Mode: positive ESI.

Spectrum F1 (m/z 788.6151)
strong (>30%): 184.074 605.552 [C39H73O4+]
medium (5-30%): 98.986 161.069 164.011 [C4H7NO4P+] 164.918 185.072 185.101 203.117 251.169 265.245 288.830 325.194 [C18H30O3P+] 341.303 346.857 351.135 [C18H24O5P+] 357.131 380.092 389.073 421.273 423.115 463.163 536.227 536.918 542.937 548.085 570.679 591.527 599.103 603.528 604.531 [C38H70NO4+] 606.558 [C35H77NO4P+] 607.550 610.680 617.562 [C37H78O4P+] 768.557
Level 3: PC 36:1 | C44H86NO8P | [M+H]+. Observed at 6.5 min.

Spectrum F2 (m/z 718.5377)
strong (>30%): 184.074 577.519 [C37H69O4+] 578.522
medium (5-30%): 87.106 88.900 89.061 95.087 97.024 111.078 125.001 143.143 [C9H19O+] 207.108 264.273 265.256 287.251 305.085 313.275 [C19H37O3+] 314.211 321.137 339.287 339.342 379.282 419.207 421.233 421.285 449.338 [C24H50O5P+] 450.232 475.249 487.179 575.498 577.389 [C30H58O8P+] 577.638 579.532 597.202 699.411 701.279
The ion is C39H77NO8P+. Class: Glycerophospholipids. Confidence 1.00. Observed at 7.2 min.

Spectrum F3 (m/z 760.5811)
strong (>30%): 184.073
medium (5-30%): 121.067 185.033 200.018 208.085 282.173 283.038 326.895 350.740 364.813 369.120 398.823 409.199 [C18H34O8P+] 411.151 414.091 419.806 425.228 431.134 441.239 450.937 459.888 464.182 466.824 509.292 543.247 561.735 577.534 583.030 592.931 601.178 628.468 631.626 641.561 [C39H78O4P+] 645.909 655.345 758.418
[M+H]+ of PC 34:1, C42H82NO8P (rule-based lipid annotation). Observed at 5.8 min.

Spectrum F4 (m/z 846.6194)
strong (>30%): 184.074 661.609 662.618
medium (5-30%): 85.027 95.089 104.108 106.050 [C3H8NO3+] 135.005 137.136 185.070 249.182 265.258 339.289 [C21H39O3+] 362.209 [C17H33NO5P+] 387.252 403.209 [C16H36O9P+] 414.799 465.348 513.090 545.780 549.837 558.062 566.537 599.483 [C35H68O5P+] 644.636 [C43H82NO2+] 653.128 659.616 [C40H83O6+] 660.604 [C39H83NO4P+] 661.741 663.618 663.656 666.633 684.651 [C42H86NO5+] 685.647 733.311 788.502
Lipid: PS 40:1 (C46H88NO10P, [M+H]+). Only the total of carbons and double bonds is known. Observed at 6.9 min.

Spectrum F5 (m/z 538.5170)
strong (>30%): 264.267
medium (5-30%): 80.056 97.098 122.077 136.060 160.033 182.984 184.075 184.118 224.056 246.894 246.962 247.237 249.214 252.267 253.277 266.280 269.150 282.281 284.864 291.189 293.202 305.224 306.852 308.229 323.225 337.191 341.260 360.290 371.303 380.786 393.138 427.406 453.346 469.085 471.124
Level 3: Cer 18:1;O2/16:0 | C34H67NO3 | [M+H]+. Observed at 7.1 min.

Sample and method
MS platform: maXis
Run type: blank
Title: CF Sputum vs. Food
Tags: sputum
Accession: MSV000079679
